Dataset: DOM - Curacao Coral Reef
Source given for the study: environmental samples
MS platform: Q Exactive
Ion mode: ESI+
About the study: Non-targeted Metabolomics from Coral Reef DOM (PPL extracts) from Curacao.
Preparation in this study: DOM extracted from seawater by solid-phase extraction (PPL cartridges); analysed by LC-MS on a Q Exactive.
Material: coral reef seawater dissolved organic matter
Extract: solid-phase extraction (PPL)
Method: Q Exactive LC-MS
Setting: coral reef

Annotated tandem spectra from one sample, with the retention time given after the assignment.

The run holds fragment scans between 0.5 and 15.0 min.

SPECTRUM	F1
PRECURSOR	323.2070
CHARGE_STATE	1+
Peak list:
pico 99.0442 intens. 100 [C5H7O2+]
pico 83.0494 intens. 54 [C5H7O+]
pico 127.0755 intens. 38 [C7H11O2+ loss of C8H20O5]
pico 101.0598 intens. 37 [C5H9O2+]
pico 189.1123 intens. 23 [C9H17O4+ loss of C6H14O3]
pico 85.0650 intens. 22 [C5H9O+]
pico 87.0442 intens. 20 [C4H7O2+]
pico 207.1229 intens. 13 [C9H19O5+ loss of C6H12O2]
pico 117.0911 intens. 13 [C6H13O2+]
pico 81.0701 intens. 11 [C6H9+]
Assignment: Ion formula C15H31O7+; adduct and structure open. Confidence 0.93. Eluted at 312 s.

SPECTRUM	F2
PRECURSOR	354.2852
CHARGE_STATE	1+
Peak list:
pico 117.0911 intens. 100 [C6H13O2+]
pico 309.2273 intens. 53 [C15H33O6+ loss of C2H7N]
pico 175.1330 intens. 37 [C9H19O3+ loss of C8H21NO3]
pico 115.0754 intens. 10 [C6H11O2+]
pico 233.1748 intens. 10
pico 99.0805 intens. 6 [C6H11O+]
pico 193.1435 intens. 4 [C9H21O4+ loss of C8H19NO2]
pico 101.0962 intens. 4
pico 319.1550 intens. 2
pico 157.1225 intens. 2
Assignment: Ion C17H40NO6+, likely [M+NH4]+ of C17H36O6; structure open. Confidence 0.98. Eluted at 331 s.
Possible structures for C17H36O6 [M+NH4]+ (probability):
- CCOCC(C)OCC(C)OCC(C)OCC(C)OCC(C)O: 0.43
- CCOC(C)COC(C)COC(C)COC(C)COC(C)CO: 0.11
- CCOCCCOCCCOCCCOCCCOCCCO (in silico): 0.03
- something else: 0.43

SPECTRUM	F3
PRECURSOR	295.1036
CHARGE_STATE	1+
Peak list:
pico 104.9828 intens. 100 [C3H5S2+ loss of C9H18O4]
pico 295.1047 intens. 20 [C12H23O4S2+ precursor]
pico 117.0911 intens. 13 [C6H13O2+ loss of C6H10O2S2]
pico 89.0057 intens. 8 [C3H5OS+]
pico 115.0754 intens. 7 [C6H11O2+ loss of C6H12O2S2]
pico 277.1445 intens. 6
pico 161.0091 intens. 5 [C6H9OS2+ loss of C6H14O3]
pico 231.1381 intens. 5
pico 179.0197 intens. 5 [C6H11O2S2+ loss of C6H12O2]
pico 122.9931 intens. 4
Assignment: Ion formula C12H23O4S2+; adduct and structure open. Another ion of the same compound would help confirm this. Confidence 0.92. Eluted at 317 s.

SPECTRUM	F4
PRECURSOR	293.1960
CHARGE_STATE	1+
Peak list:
pico 83.0493 intens. 100 [C5H7O+]
pico 141.0910 intens. 21 [C8H13O2+ loss of C6H16O4]
pico 85.0650 intens. 7 [C5H9O+]
pico 127.0754 intens. 7 [C7H11O2+ loss of C7H18O4]
pico 129.0910 intens. 6 [C7H13O2+ loss of C7H16O4]
pico 87.0442 intens. 6 [C4H7O2+]
pico 81.0701 intens. 4
pico 101.0598 intens. 4
pico 143.0704 intens. 3
pico 275.1385 intens. 3
Assignment: Ion C14H29O6+, likely [M+H]+ of C14H28O6; structure open. Confidence 0.91. Eluted at 236 s.

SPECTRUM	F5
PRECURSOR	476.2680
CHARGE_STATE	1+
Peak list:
pico 194.1177 intens. 100 [C11H16NO2+]
pico 178.1228 intens. 75 [C11H16NO+]
pico 458.2573 intens. 20 [C23H40NO6S+ loss of H2O]
pico 135.0805 intens. 17 [C9H11O+]
pico 151.0755 intens. 16 [C9H11O2+]
pico 133.0648 intens. 11 [C9H9O+]
pico 115.0755 intens. 7 [C6H11O2+]
pico 267.1593 intens. 7 [C15H23O4+]
pico 165.0370 intens. 5 [C9H9OS+]
pico 105.0700 intens. 5 [C8H9+]
Assignment: C23H42NO7S+ fits the precursor and fragments; [M+H]+ of C23H41NO7S. Structure not assigned. Eluted at 283 s.

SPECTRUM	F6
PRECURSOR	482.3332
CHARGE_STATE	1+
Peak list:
pico 117.0911 intens. 100 [C6H13O2+]
pico 115.0755 intens. 35 [C6H11O2+]
pico 175.1330 intens. 34 [C9H19O3+]
pico 133.0859 intens. 23 [C6H13O3+]
pico 199.1329 intens. 18 [C11H19O3+]
pico 75.0443 intens. 18 [C3H7O2+]
pico 307.2118 intens. 14 [C15H31O6+ loss of C8H17NO3]
pico 83.0493 intens. 11 [C5H7O+]
pico 173.1174 intens. 10 [C9H17O3+]
pico 99.0806 intens. 10 [C6H11O+]
Assignment: Ion C23H48NO9+, likely [M+NH4]+ of C23H44O9; structure open. Confidence 0.98. Eluted at 483 s.

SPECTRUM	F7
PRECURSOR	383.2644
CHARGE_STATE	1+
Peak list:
pico 117.0911 intens. 100 [C6H13O2+]
pico 115.0754 intens. 34 [C6H11O2+]
pico 133.0860 intens. 30 [C6H13O3+]
pico 75.0444 intens. 25 [C3H7O2+]
pico 175.1330 intens. 17 [C9H19O3+]
pico 191.1278 intens. 11 [C9H19O4+ loss of C9H20O4]
pico 113.0598 intens. 10 [C6H9O2+]
pico 173.1173 intens. 10 [C9H17O3+]
pico 383.2641 intens. 8 [C18H39O8+ precursor]
pico 97.0648 intens. 8 [C6H9O+]
Assignment: Ion C18H39O8+, likely [M+H]+ of C18H38O8; structure open. Likely class: Organooxygen compounds. Confidence 0.92. Eluted at 318 s.

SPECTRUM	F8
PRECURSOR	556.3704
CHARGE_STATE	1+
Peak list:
pico 127.0754 intens. 100 [C7H11O2+]
pico 83.0493 intens. 88 [C5H7O+]
pico 81.0701 intens. 37 [C6H9+]
pico 87.0442 intens. 27 [C4H7O2+]
pico 141.0911 intens. 26 [C8H13O2+]
pico 129.0910 intens. 18 [C7H13O2+]
pico 101.0598 intens. 14 [C5H9O2+]
pico 109.0649 intens. 14 [C7H9O+]
pico 367.2327 intens. 13 [C17H35O8+ loss of C9H19NO3]
pico 159.1018 intens. 12 [C8H15O3+]
Assignment: Ion C26H54NO11+, likely [M+NH4]+ of C26H50O11; structure open. Confidence 0.96. Eluted at 458 s.

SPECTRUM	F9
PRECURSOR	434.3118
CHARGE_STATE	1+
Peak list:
pico 133.1012 intens. 100 [C10H13+]
pico 93.0700 intens. 75 [C7H9+]
pico 151.1118 intens. 70 [C10H15O+]
pico 117.0911 intens. 37 [C6H13O2+]
pico 133.0863 intens. 20 [C6H13O3+]
pico 115.0754 intens. 17 [C6H11O2+]
pico 75.0444 intens. 13 [C3H7O2+]
pico 107.0856 intens. 13 [C8H11+]
pico 175.1329 intens. 12 [C9H19O3+]
pico 127.1118 intens. 9 [C8H15O+]
Assignment: Ion C22H44NO7+, likely [M+NH4]+ of C22H40O7; structure open. Confidence 0.99. Eluted at 517 s.

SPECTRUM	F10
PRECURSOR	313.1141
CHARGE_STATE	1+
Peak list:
pico 104.9828 intens. 100
pico 295.1032 intens. 17 [C12H23O4S2+ loss of H2O]
pico 117.0910 intens. 14 [C6H13O2+ loss of C6H12O3S2]
pico 89.0056 intens. 9 [C3H5OS+]
pico 115.0754 intens. 8 [C6H11O2+ loss of C6H14O3S2]
pico 313.1138 intens. 8 [C12H25O5S2+ precursor]
pico 179.0195 intens. 7 [C6H11O2S2+ loss of C6H14O3]
pico 122.9933 intens. 5 [C3H7OS2+ loss of C9H18O4]
pico 161.0090 intens. 5 [C6H9OS2+ loss of C6H16O4]
pico 237.0614 intens. 5 [C9H17O3S2+ loss of C3H8O2]
Assignment: Ion C12H25O5S2+, likely [M+H]+ of C12H24O5S2; structure open. Confidence 0.95. Eluted at 316 s.

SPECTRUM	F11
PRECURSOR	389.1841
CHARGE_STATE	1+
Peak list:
pico 139.0060 intens. 100 [C3H7O4S+]
pico 197.0478 intens. 27 [C6H13O5S+ loss of C9H20O4]
pico 120.9955 intens. 24 [C3H5O3S+]
pico 117.0910 intens. 19 [C6H13O2+]
pico 157.0168 intens. 11 [C3H9O5S+]
pico 255.0889 intens. 4 [C9H19O6S+ loss of C6H14O3]
pico 354.1231 intens. 4
pico 99.0805 intens. 4
pico 115.0751 intens. 4
pico 87.0442 intens. 3
Assignment: Ion C15H33O9S+, likely [M+H]+ of C15H32O9S; structure open. Confidence 0.92. Eluted at 238 s.

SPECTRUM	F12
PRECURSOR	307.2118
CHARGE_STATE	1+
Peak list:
pico 115.0754 intens. 100 [C6H11O2+ loss of C9H20O4]
pico 117.0910 intens. 80 [C6H13O2+ loss of C9H18O4]
pico 75.0443 intens. 76 [C3H7O2+]
pico 307.2114 intens. 53 [C15H31O6+ precursor]
pico 133.0860 intens. 50 [C6H13O3+ loss of C9H18O3]
pico 97.0649 intens. 30 [C6H9O+]
pico 99.0805 intens. 15 [C6H11O+]
pico 173.1174 intens. 13 [C9H17O3+ loss of C6H14O3]
pico 191.1279 intens. 12 [C9H19O4+ loss of C6H12O2]
pico 175.1330 intens. 12 [C9H19O3+ loss of C6H12O3]
Assignment: Ion formula C15H31O6+; adduct and structure open. Confidence 0.99. Eluted at 330 s.

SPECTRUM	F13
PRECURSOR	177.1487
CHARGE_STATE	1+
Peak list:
pico 101.0963 intens. 100 [C6H13O+ loss of C3H8O2]
pico 159.0807 intens. 37
pico 149.0236 intens. 21
pico 131.0858 intens. 15
pico 149.0599 intens. 11
pico 91.0545 intens. 7
pico 103.0392 intens. 7
pico 107.0857 intens. 7 [C8H11+ loss of CH10O3]
pico 135.0806 intens. 7
pico 149.0966 intens. 7
Assignment: Ion C9H21O3+, likely [M+H]+ of C9H20O3; structure open. Confidence 0.98. Eluted at 335 s.
Possible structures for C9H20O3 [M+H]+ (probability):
- 1-(1-propoxypropan-2-yloxy)propan-2-ol, CCCOCC(C)OCC(C)O: 0.13
- something else: 0.87

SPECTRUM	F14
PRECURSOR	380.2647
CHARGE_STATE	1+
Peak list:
pico 133.0860 intens. 100 [C6H13O3+]
pico 75.0443 intens. 92 [C3H7O2+]
pico 115.0754 intens. 55 [C6H11O2+]
pico 173.1173 intens. 50 [C9H17O3+]
pico 191.1278 intens. 50 [C9H19O4+ loss of C9H19NO3]
pico 345.2276 intens. 41 [C18H33O6+ loss of H2O + NH3]
pico 117.0910 intens. 33 [C6H13O2+]
pico 213.1485 intens. 32
pico 113.0598 intens. 22 [C6H9O2+]
pico 97.0649 intens. 21 [C6H9O+]
Assignment: Ion C18H38NO7+, likely [M+NH4]+ of C18H34O7; structure open. Confidence 0.98. Eluted at 446 s.

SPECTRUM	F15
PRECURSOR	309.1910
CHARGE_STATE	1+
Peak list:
pico 83.0493 intens. 100 [C5H7O+]
pico 127.0754 intens. 69 [C7H11O2+ loss of C7H18O5]
pico 141.0910 intens. 26 [C8H13O2+ loss of C6H16O5]
pico 81.0701 intens. 26 [C6H9+]
pico 87.0442 intens. 11 [C4H7O2+]
pico 109.0649 intens. 7 [C7H9O+]
pico 99.0441 intens. 5 [C5H7O2+]
pico 85.0286 intens. 5 [C4H5O2+]
pico 215.1279 intens. 4
pico 79.0545 intens. 3
Assignment: Tentative composition C14H29O7+. Confidence 0.72. Eluted at 237 s.

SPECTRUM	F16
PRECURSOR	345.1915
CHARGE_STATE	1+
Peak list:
pico 115.0755 intens. 100 [C6H11O2+]
pico 97.0649 intens. 32 [C6H9O+]
pico 345.1880 intens. 24 [C17H29O7+ precursor]
pico 127.0754 intens. 17 [C7H11O2+]
pico 87.0442 intens. 11 [C4H7O2+]
pico 83.0494 intens. 9 [C5H7O+]
pico 95.0857 intens. 8 [C7H11+]
pico 87.0806 intens. 3
pico 79.0545 intens. 3
pico 75.0444 intens. 3
Assignment: Ion formula C17H29O7+; adduct and structure open. Confidence 0.99. Eluted at 300 s.
Possible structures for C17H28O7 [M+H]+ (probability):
- C=CCOCC(COCC1CO1)(COCC1CO1)COCC1CO1: 0.13
- C=CCOCCOCC1OC2OC(C)(C)OC2C2OC(C)(C)OC12: 0.05
- something else: 0.82

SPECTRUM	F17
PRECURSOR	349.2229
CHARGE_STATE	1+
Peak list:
pico 83.0494 intens. 100 [C5H7O+]
pico 127.0754 intens. 82 [C7H11O2+]
pico 349.2188 intens. 42 [C17H33O7+ precursor]
pico 81.0701 intens. 38 [C6H9+]
pico 141.0910 intens. 25 [C8H13O2+]
pico 115.0754 intens. 22 [C6H11O2+]
pico 87.0442 intens. 19 [C4H7O2+]
pico 89.0598 intens. 18 [C4H9O2+]
pico 109.0649 intens. 14 [C7H9O+]
pico 317.1947 intens. 11
Assignment: Ion formula C17H33O7+; adduct and structure open. Confidence 0.91. Eluted at 294 s.

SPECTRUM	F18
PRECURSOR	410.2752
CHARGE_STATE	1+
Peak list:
pico 117.0910 intens. 100 [C6H13O2+]
pico 133.0859 intens. 65 [C6H13O3+]
pico 115.0754 intens. 53 [C6H11O2+]
pico 75.0443 intens. 51 [C3H7O2+]
pico 249.1697 intens. 30 [C12H25O5+ loss of C7H15NO3]
pico 185.1173 intens. 26 [C10H17O3+]
pico 259.1540 intens. 25
pico 191.1278 intens. 24 [C9H19O4+]
pico 175.1330 intens. 21 [C9H19O3+]
pico 173.1174 intens. 18 [C9H17O3+]
Assignment: Ion C19H40NO8+, likely [M+NH4]+ of C19H36O8; structure open. Confidence 0.98. Eluted at 404 s.

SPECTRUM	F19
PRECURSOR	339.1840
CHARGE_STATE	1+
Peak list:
pico 147.0475 intens. 100 [C6H11O2S+ loss of C9H20O4]
pico 205.0894 intens. 54 [C9H17O3S+ loss of C6H14O3]
pico 117.0911 intens. 31 [C6H13O2+]
pico 321.1724 intens. 22 [C15H29O5S+ loss of H2O]
pico 75.0266 intens. 18 [C3H7S+]
pico 91.0214 intens. 15 [C3H7OS+]
pico 113.0420 intens. 14 [C6H9S+]
pico 115.0754 intens. 13 [C6H11O2+]
pico 187.0787 intens. 11
pico 263.1315 intens. 9 [C12H23O4S+ loss of C3H8O2]
Assignment: Tentative composition C15H31O6S+. Another ion of the same compound would help confirm this. Confidence 0.73. Eluted at 317 s.

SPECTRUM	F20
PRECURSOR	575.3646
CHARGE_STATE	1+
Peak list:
pico 83.0494 intens. 100 [C5H7O+]
pico 127.0755 intens. 46 [C7H11O2+]
pico 141.0911 intens. 25 [C8H13O2+]
pico 87.0443 intens. 22 [C4H7O2+]
pico 81.0702 intens. 19 [C6H9+]
pico 101.0599 intens. 15 [C5H9O2+]
pico 129.0911 intens. 14 [C7H13O2+]
pico 75.0444 intens. 13 [C3H7O2+]
pico 159.1018 intens. 11 [C8H15O3+]
pico 133.0861 intens. 10 [C6H13O3+]
Assignment: Ion formula C26H55O13+; adduct and structure open. Another ion of the same compound would help confirm this. Confidence 0.94. Eluted at 307 s.

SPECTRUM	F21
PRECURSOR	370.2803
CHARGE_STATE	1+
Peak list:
pico 117.0911 intens. 100 [C6H13O2+]
pico 325.2223 intens. 77 [C15H33O7+ loss of C2H7N]
pico 133.0860 intens. 38 [C6H13O3+]
pico 83.0494 intens. 35 [C5H7O+]
pico 175.1330 intens. 31 [C9H19O3+ loss of C8H21NO4]
pico 115.0754 intens. 27 [C6H11O2+]
pico 75.0443 intens. 24 [C3H7O2+]
pico 191.1278 intens. 17 [C9H19O4+ loss of C8H21NO3]
pico 127.0754 intens. 16 [C7H11O2+]
pico 173.1174 intens. 13 [C9H17O3+ loss of C8H23NO4]
Assignment: Ion C17H40NO7+, likely [M+NH4]+ of C17H36O7; structure open. Confidence 0.92. Eluted at 274 s.

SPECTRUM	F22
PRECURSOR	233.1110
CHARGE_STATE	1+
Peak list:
pico 233.1109 intens. 100 [C13H17N2S+ precursor]
pico 151.0325 intens. 65 [C7H7N2S+ loss of C6H10]
pico 83.0857 intens. 3 [C6H11+ loss of C7H6N2S]
pico 217.1585 intens. 1
pico 215.1066 intens. 1
pico 159.1173 intens. 1
pico 173.0961 intens. 1
pico 187.1111 intens. 1
pico 159.0806 intens. 1
pico 145.1010 intens. 1
Assignment: Ion C13H17N2S+, likely [M+H]+ of C13H16N2S; structure open. Confidence 0.96. Eluted at 430 s.
Possible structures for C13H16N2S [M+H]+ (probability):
- N-Cyclohexyl-1,3-benzothiazol-2-amine, c1ccc2sc(NC3CCCCC3)nc2c1: 0.33
- something else: 0.67

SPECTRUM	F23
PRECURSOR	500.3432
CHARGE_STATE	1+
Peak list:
pico 83.0493 intens. 100 [C5H7O+]
pico 127.0754 intens. 45 [C7H11O2+]
pico 483.3165 intens. 36 [C23H47O10+ loss of NH3]
pico 141.0910 intens. 29 [C8H13O2+]
pico 81.0701 intens. 18 [C6H9+]
pico 87.0442 intens. 18 [C4H7O2+]
pico 117.0911 intens. 13 [C6H13O2+]
pico 129.0910 intens. 13 [C7H13O2+]
pico 115.0754 intens. 12 [C6H11O2+]
pico 101.0598 intens. 11 [C5H9O2+]
Assignment: Ion C23H50NO10+, likely [M+NH4]+ of C23H46O10; structure open. Confidence 0.92. Eluted at 388 s.

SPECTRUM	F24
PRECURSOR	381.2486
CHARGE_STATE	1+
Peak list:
pico 99.0442 intens. 100 [C5H7O2+]
pico 83.0493 intens. 64 [C5H7O+]
pico 127.0754 intens. 42 [C7H11O2+]
pico 101.0598 intens. 30 [C5H9O2+]
pico 85.0650 intens. 24 [C5H9O+]
pico 189.1121 intens. 24 [C9H17O4+ loss of C9H20O4]
pico 87.0442 intens. 18 [C4H7O2+]
pico 81.0701 intens. 14 [C6H9+]
pico 117.0910 intens. 12 [C6H13O2+]
pico 141.0909 intens. 10 [C8H13O2+]
Assignment: Ion C18H37O8+, likely [M+H]+ of C18H36O8; structure open. Confidence 0.98. Eluted at 365 s.

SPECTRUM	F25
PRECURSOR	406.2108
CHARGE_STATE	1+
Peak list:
pico 139.0059 intens. 100 [C3H7O4S+]
pico 117.0910 intens. 39 [C6H13O2+]
pico 197.0478 intens. 38 [C6H13O5S+]
pico 120.9954 intens. 22 [C3H5O3S+]
pico 255.0897 intens. 11
pico 157.0166 intens. 10 [C3H9O5S+]
pico 175.1329 intens. 8 [C9H19O3+]
pico 389.1838 intens. 7 [C15H33O9S+ loss of NH3]
pico 313.1315 intens. 5 [C12H25O7S+ loss of C3H11NO2]
pico 179.0373 intens. 5 [C6H11O4S+]
Assignment: Ion C15H36NO9S+, likely [M+NH4]+ of C15H32O9S; structure open. Confidence 0.96. Eluted at 235 s.
Possible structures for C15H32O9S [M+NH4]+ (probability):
- CC(CO)OCC(C)OCC(C)OCC(C)OCC(O)CS(=O)(=O)O (in silico): 0.06
- CC(O)COC(C)COC(C)COC(C)COCC(O)CS(=O)(=O)O (in silico): 0.04
- something else: 0.90

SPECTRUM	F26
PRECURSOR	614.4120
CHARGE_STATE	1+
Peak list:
pico 83.0494 intens. 100 [C5H7O+]
pico 127.0755 intens. 86 [C7H11O2+]
pico 81.0701 intens. 36 [C6H9+]
pico 141.0911 intens. 31 [C8H13O2+]
pico 87.0442 intens. 25 [C4H7O2+]
pico 129.0910 intens. 19 [C7H13O2+]
pico 101.0598 intens. 14 [C5H9O2+]
pico 109.0649 intens. 14 [C7H9O+]
pico 115.0755 intens. 13 [C6H11O2+]
pico 159.1018 intens. 12 [C8H15O3+]
Assignment: Ion C29H60NO12+, likely [M+NH4]+ of C29H56O12; structure open. Confidence 0.98. Eluted at 488 s.

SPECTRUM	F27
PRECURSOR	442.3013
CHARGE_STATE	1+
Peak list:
pico 83.0493 intens. 100 [C5H7O+]
pico 127.0754 intens. 59 [C7H11O2+]
pico 141.0910 intens. 31 [C8H13O2+]
pico 115.0754 intens. 28 [C6H11O2+]
pico 425.2746 intens. 27 [C20H41O9+ loss of NH3]
pico 87.0442 intens. 20 [C4H7O2+]
pico 81.0701 intens. 20 [C6H9+]
pico 129.0910 intens. 15 [C7H13O2+]
pico 101.0598 intens. 12 [C5H9O2+]
pico 109.0648 intens. 9 [C7H9O+]
Assignment: Ion C20H44NO9+, likely [M+NH4]+ of C20H40O9; structure open. Confidence 0.82. Eluted at 332 s.

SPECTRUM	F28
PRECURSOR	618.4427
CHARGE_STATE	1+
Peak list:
pico 83.0493 intens. 100 [C5H7O+]
pico 127.0753 intens. 79 [C7H11O2+]
pico 81.0701 intens. 30 [C6H9+]
pico 141.0909 intens. 28 [C8H13O2+]
pico 87.0441 intens. 24 [C4H7O2+]
pico 129.0909 intens. 20 [C7H13O2+]
pico 117.0910 intens. 13 [C6H13O2+]
pico 101.0597 intens. 13 [C5H9O2+]
pico 109.0648 intens. 11 [C7H9O+]
pico 159.1015 intens. 10 [C8H15O3+]
Assignment: Ion C29H64NO12+, likely [M+NH4]+ of C29H60O12; structure open. Confidence 0.95. Eluted at 435 s.

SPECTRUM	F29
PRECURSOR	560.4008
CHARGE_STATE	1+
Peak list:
pico 83.0493 intens. 100 [C5H7O+]
pico 127.0754 intens. 79 [C7H11O2+]
pico 141.0910 intens. 33 [C8H13O2+]
pico 81.0701 intens. 25 [C6H9+]
pico 87.0442 intens. 22 [C4H7O2+]
pico 129.0910 intens. 21 [C7H13O2+]
pico 117.0910 intens. 15 [C6H13O2+]
pico 101.0598 intens. 12 [C5H9O2+]
pico 159.1016 intens. 12 [C8H15O3+]
pico 543.3740 intens. 10 [C26H55O11+ loss of NH3]
Assignment: Ion C26H58NO11+, likely [M+NH4]+ of C26H54O11; structure open. Confidence 0.96. Eluted at 406 s.

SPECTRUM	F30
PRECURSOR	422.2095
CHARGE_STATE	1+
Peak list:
pico 422.2093 intens. 100 [C23H33ClNO4+ precursor]
pico 102.0914 intens. 30 [C5H12NO+]
pico 135.0804 intens. 15 [C9H11O+]
pico 84.0809 intens. 14 [C5H10N+]
pico 227.0834 intens. 14 [C12H16ClO2+ loss of C11H17NO2]
pico 173.0961 intens. 11 [C12H13O+]
pico 386.2328 intens. 10 [C23H32NO4+ loss of HCl]
pico 420.2203 intens. 4
pico 83.0493 intens. 3 [C5H7O+]
pico 191.1066 intens. 2 [C12H15O2+]
Assignment: Ion C23H33ClNO4+, likely [M+H]+ of C23H32ClNO4; structure open. Confidence 0.99. Eluted at 445 s.
Possible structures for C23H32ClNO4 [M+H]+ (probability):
- CN(C)CC(O)COc1ccc(C(C)(C)c2ccc(OCC(O)CCl)cc2)cc1 (in silico): 0.12
- CCNCC(O)COc1ccc(C(C)(C)c2ccc(OCC(O)CCl)cc2)cc1 (in silico): 0.07
- something else: 0.81

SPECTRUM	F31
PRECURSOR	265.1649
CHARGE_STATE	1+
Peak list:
pico 99.0442 intens. 100 [C5H7O2+ loss of C7H18O4]
pico 83.0494 intens. 29 [C5H7O+ loss of C7H18O5]
pico 101.0598 intens. 28 [C5H9O2+ loss of C7H16O4]
pico 189.1122 intens. 24 [C9H17O4+ loss of C3H8O2]
pico 85.0650 intens. 20 [C5H9O+ loss of C7H16O5]
pico 127.0754 intens. 8 [C7H11O2+ loss of C5H14O4]
pico 131.0702 intens. 7 [C6H11O3+ loss of C6H14O3]
pico 87.0442 intens. 7 [C4H7O2+ loss of C8H18O4]
pico 117.0910 intens. 6 [C6H13O2+ loss of C6H12O4]
pico 117.0549 intens. 5 [C5H9O3+ loss of C7H16O3]
Assignment: Ion C12H25O6+, likely [M+H]+ of C12H24O6; structure open. Confidence 0.79. Eluted at 242 s.

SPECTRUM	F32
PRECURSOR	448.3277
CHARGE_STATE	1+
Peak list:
pico 117.0910 intens. 100 [C6H13O2+]
pico 133.0860 intens. 81 [C6H13O3+]
pico 75.0444 intens. 62 [C3H7O2+]
pico 115.0754 intens. 56 [C6H11O2+]
pico 200.1645 intens. 53 [C11H22NO2+]
pico 182.1540 intens. 38 [C11H20NO+]
pico 267.1805 intens. 23 [C12H27O6+ loss of C11H19NO]
pico 191.1278 intens. 23 [C9H19O4+]
pico 249.1697 intens. 21 [C12H25O5+ loss of C11H21NO2]
pico 97.0649 intens. 18 [C6H9O+]
Assignment: Ion formula C23H46NO7+; adduct and structure open. Confidence 0.98. Eluted at 497 s.

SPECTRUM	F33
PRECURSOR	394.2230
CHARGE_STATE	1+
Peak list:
pico 161.0962 intens. 100 [C11H13O+]
pico 119.0492 intens. 70 [C8H7O+]
pico 209.1173 intens. 35 [C12H17O3+ loss of C9H15NO3]
pico 191.1066 intens. 24 [C12H15O2+]
pico 149.0598 intens. 18 [C9H9O2+]
pico 131.0492 intens. 8 [C9H7O+]
pico 173.0961 intens. 6 [C12H13O+]
pico 91.0542 intens. 4 [C7H7+]
pico 145.0648 intens. 1
pico 135.0804 intens. 1
Assignment: Ion formula C21H32NO6+; adduct and structure open. Confidence 0.99. Eluted at 450 s.

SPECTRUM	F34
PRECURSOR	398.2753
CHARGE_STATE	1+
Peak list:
pico 99.0441 intens. 100 [C5H7O2+]
pico 83.0493 intens. 53 [C5H7O+]
pico 127.0754 intens. 42 [C7H11O2+]
pico 189.1121 intens. 39 [C9H17O4+]
pico 381.2482 intens. 33 [C18H37O8+ loss of NH3]
pico 101.0598 intens. 31 [C5H9O2+]
pico 247.1541 intens. 27
pico 85.0649 intens. 22 [C5H9O+]
pico 117.0910 intens. 17 [C6H13O2+]
pico 87.0442 intens. 16 [C4H7O2+]
Assignment: Ion C18H40NO8+, likely [M+NH4]+ of C18H36O8; structure open. Confidence 0.95. Eluted at 363 s.

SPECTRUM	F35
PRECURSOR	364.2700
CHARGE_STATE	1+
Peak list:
pico 117.0910 intens. 100 [C6H13O2+]
pico 133.0860 intens. 67 [C6H13O3+]
pico 249.1698 intens. 56 [C12H25O5+ loss of C6H13NO]
pico 115.0754 intens. 48 [C6H11O2+]
pico 75.0443 intens. 36 [C3H7O2+]
pico 191.1278 intens. 23 [C9H19O4+ loss of C9H19NO2]
pico 175.1329 intens. 21 [C9H19O3+ loss of C9H19NO3]
pico 173.1174 intens. 17 [C9H17O3+ loss of C9H21NO3]
pico 347.2433 intens. 14 [C18H35O6+ loss of NH3]
pico 99.0805 intens. 12 [C6H11O+]
Assignment: Ion C18H38NO6+, likely [M+NH4]+ of C18H34O6; structure open. Confidence 0.99. Eluted at 511 s.

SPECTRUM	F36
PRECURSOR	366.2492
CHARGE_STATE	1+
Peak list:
pico 267.1804 intens. 100 [C12H27O6+ loss of C5H9NO]
pico 117.0911 intens. 93 [C6H13O2+]
pico 133.0860 intens. 42 [C6H13O3+]
pico 115.0754 intens. 38 [C6H11O2+]
pico 75.0443 intens. 34 [C3H7O2+]
pico 85.0650 intens. 28 [C5H9O+]
pico 175.1329 intens. 21 [C9H19O3+ loss of C8H17NO4]
pico 331.2120 intens. 21 [C17H31O6+ loss of H2O + NH3]
pico 83.0493 intens. 16 [C5H7O+]
pico 191.1278 intens. 14 [C9H19O4+ loss of C8H17NO3]
Assignment: Ion C17H36NO7+, likely [M+NH4]+ of C17H32O7; structure open. Confidence 0.99. Eluted at 356 s.

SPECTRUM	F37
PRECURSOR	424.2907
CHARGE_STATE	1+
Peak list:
pico 117.0910 intens. 100 [C6H13O2+]
pico 133.0859 intens. 68 [C6H13O3+]
pico 115.0754 intens. 48 [C6H11O2+]
pico 273.1697 intens. 47
pico 83.0493 intens. 46 [C5H7O+]
pico 75.0443 intens. 41 [C3H7O2+]
pico 199.1328 intens. 40 [C11H19O3+]
pico 125.0961 intens. 30 [C8H13O+]
pico 249.1698 intens. 23 [C12H25O5+ loss of C8H17NO3]
pico 173.1174 intens. 23 [C9H17O3+]
Assignment: Ion formula C20H42NO8+; adduct and structure open. Confidence 0.91. Eluted at 441 s.

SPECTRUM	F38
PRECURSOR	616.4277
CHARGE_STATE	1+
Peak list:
pico 83.0493 intens. 100 [C5H7O+]
pico 127.0754 intens. 78 [C7H11O2+]
pico 115.0754 intens. 43 [C6H11O2+]
pico 81.0701 intens. 26 [C6H9+]
pico 141.0910 intens. 24 [C8H13O2+]
pico 87.0442 intens. 21 [C4H7O2+]
pico 117.0911 intens. 15 [C6H13O2+]
pico 129.0910 intens. 14 [C7H13O2+]
pico 109.0649 intens. 13 [C7H9O+]
pico 97.0649 intens. 11 [C6H9O+]
Assignment: Ion C29H62NO12+, likely [M+NH4]+ of C29H58O12; structure open. Confidence 0.95. Eluted at 450 s.
